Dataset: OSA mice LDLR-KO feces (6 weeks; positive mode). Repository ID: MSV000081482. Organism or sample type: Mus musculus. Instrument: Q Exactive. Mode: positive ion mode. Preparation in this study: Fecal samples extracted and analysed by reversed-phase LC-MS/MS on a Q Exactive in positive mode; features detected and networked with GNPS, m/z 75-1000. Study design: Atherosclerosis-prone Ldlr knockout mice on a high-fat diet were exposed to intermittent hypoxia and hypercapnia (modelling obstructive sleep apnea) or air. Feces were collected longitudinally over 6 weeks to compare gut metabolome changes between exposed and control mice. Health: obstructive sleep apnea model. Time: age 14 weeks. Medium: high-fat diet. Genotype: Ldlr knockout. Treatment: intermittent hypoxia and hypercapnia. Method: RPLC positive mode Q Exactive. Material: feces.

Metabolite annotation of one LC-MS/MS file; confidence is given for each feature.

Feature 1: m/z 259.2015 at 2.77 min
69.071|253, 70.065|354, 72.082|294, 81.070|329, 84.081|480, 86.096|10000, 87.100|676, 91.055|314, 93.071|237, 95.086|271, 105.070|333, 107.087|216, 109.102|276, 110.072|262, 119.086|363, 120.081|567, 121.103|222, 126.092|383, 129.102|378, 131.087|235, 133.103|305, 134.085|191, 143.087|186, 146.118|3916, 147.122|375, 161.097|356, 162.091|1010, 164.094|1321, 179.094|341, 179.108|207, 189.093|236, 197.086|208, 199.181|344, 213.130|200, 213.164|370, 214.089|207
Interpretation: Ion C13H27N2O3+, likely [M+H]+ of C13H26N2O3; structure open. Class: Carboxylic acids and derivatives.
Peak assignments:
m/z 146.118 C7H16NO2+ (C6H11NO lost)
m/z 120.081 C8H10N+ (C5H17NO3 lost)
m/z 86.096 C5H12N+ (C8H15NO3 lost)
m/z 84.081 C5H10N+ (C8H17NO3 lost)

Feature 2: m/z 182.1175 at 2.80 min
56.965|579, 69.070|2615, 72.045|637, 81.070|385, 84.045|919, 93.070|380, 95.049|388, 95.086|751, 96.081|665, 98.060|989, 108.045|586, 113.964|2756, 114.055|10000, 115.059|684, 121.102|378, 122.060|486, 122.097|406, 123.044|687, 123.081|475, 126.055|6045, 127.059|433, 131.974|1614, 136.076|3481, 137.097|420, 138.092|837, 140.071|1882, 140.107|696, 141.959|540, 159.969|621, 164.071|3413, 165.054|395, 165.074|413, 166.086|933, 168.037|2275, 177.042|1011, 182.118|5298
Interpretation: Ion C10H16NO2+, likely [M+H]+ of C10H15NO2; structure open.
Peak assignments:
m/z 182.118 C10H16NO2+ (precursor)
m/z 166.086 C9H12NO2+ (CH4 lost)
m/z 140.107 C8H14NO+ (C2H2O lost)
m/z 140.071 C7H10NO2+ (C3H6 lost)
m/z 138.092 C8H12NO+ (C2H4O lost)
m/z 137.097 C9H13O+ (CH3NO lost)
m/z 136.076 C8H10NO+ (C2H6O lost)
m/z 126.055 C6H8NO2+ (C4H8 lost)
m/z 123.081 C8H11O+ (C2H5NO lost)
m/z 123.044 C7H7O2+ (C3H9N lost)
m/z 122.097 C8H12N+ (C2H4O2 lost)
m/z 122.060 C7H8NO+ (C3H8O lost)
m/z 114.055 C5H8NO2+ (C5H8 lost)
m/z 108.045 C6H6NO+ (C4H10O lost)
m/z 98.060 C5H8NO+ (C5H8O lost)
m/z 96.081 C6H10N+ (C4H6O2 lost)
m/z 95.086 C7H11+ (C3H5NO2 lost)
m/z 84.045 C4H6NO+ (C6H10O lost)
m/z 72.045 C3H6NO+ (C7H10O lost)
m/z 69.070 C5H9+ (C5H7NO2 lost)

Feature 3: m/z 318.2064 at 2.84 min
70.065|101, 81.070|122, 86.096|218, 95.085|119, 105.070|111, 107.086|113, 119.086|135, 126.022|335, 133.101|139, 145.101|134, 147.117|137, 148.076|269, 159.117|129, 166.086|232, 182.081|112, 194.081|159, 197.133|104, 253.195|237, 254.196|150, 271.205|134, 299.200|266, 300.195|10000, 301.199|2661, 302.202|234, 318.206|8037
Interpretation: Composition C19H28NO3+; not identified further.
Peak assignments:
m/z 318.206 C19H28NO3+ (precursor)
m/z 300.195 C19H26NO2+ (H2O lost)

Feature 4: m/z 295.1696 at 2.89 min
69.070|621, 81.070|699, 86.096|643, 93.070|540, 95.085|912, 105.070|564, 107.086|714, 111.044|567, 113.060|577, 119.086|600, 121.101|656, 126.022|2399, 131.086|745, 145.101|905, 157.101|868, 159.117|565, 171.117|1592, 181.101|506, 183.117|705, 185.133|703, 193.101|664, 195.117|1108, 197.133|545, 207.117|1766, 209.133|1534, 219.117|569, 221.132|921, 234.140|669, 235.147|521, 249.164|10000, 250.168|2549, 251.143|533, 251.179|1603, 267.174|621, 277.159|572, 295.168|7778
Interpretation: Composition C20H23O2+; not identified further.
Peak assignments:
m/z 295.168 C20H23O2+ (precursor)
m/z 277.159 C20H21O+ (H2O lost)
m/z 267.174 C19H23O+ (CO lost)
m/z 251.179 C19H23+ (CO2 lost)
m/z 251.143 C18H19O+ (C2H4O lost)
m/z 249.164 C19H21+ (CH2O2 lost)
m/z 235.147 C18H19+ (C2H4O2 lost)
m/z 221.132 C17H17+ (C3H6O2 lost)
m/z 219.117 C17H15+ (C3H8O2 lost)
m/z 209.133 C16H17+ (C4H6O2 lost)
m/z 207.117 C16H15+ (C4H8O2 lost)
m/z 197.133 C15H17+ (C5H6O2 lost)
m/z 195.117 C15H15+ (C5H8O2 lost)
m/z 193.101 C15H13+ (C5H10O2 lost)
m/z 185.133 C14H17+ (C6H6O2 lost)
m/z 183.117 C14H15+ (C6H8O2 lost)
m/z 181.101 C14H13+ (C6H10O2 lost)
m/z 171.117 C13H15+ (C7H8O2 lost)
m/z 159.117 C12H15+ (C8H8O2 lost)
m/z 157.101 C12H13+ (C8H10O2 lost)
m/z 145.101 C11H13+ (C9H10O2 lost)
m/z 131.086 C10H11+ (C10H12O2 lost)
m/z 121.101 C9H13+ (C11H10O2 lost)
m/z 119.086 C9H11+ (C11H12O2 lost)
m/z 113.060 C6H9O2+ (C14H14 lost)
m/z 111.044 C6H7O2+ (C14H16 lost)
m/z 107.086 C8H11+ (C12H12O2 lost)
m/z 105.070 C8H9+ (C12H14O2 lost)
m/z 95.085 C7H11+
m/z 93.070 C7H9+
m/z 81.070 C6H9+
m/z 69.070 C5H9+

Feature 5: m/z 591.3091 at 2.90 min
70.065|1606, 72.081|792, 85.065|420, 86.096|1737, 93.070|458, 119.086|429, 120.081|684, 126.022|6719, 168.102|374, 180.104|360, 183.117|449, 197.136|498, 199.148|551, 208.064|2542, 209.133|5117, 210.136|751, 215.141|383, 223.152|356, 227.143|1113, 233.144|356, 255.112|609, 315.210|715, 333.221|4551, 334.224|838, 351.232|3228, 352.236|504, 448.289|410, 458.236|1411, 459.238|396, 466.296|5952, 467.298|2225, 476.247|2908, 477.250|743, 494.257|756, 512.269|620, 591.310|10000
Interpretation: Composition C31H47N2O7S+; not identified further. Class: Steroids and steroid derivatives.
Peak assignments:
m/z 591.310 C31H47N2O7S+ (precursor)
m/z 512.269 C26H42NO7S+ (C5H5N lost)
m/z 448.289 C26H42NO3S+ (C5H5NO4 lost)
m/z 255.112 C15H15N2O2+
m/z 227.143 C16H19O+
m/z 223.152 C14H23S+
m/z 215.141 C15H19O+
m/z 208.064 C7H14NO4S+
m/z 199.148 C15H19+
m/z 197.136 C12H21S+
m/z 183.117 C14H15+
m/z 180.104 C7H18NO2S+
m/z 168.102 C9H14NO2+
m/z 126.022 C2H8NO3S+
m/z 120.081 C8H10N+
m/z 119.086 C9H11+
m/z 93.070 C7H9+
m/z 86.096 C5H12N+
m/z 85.065 C5H9O+
m/z 72.081 C4H10N+
m/z 70.065 C4H8N+
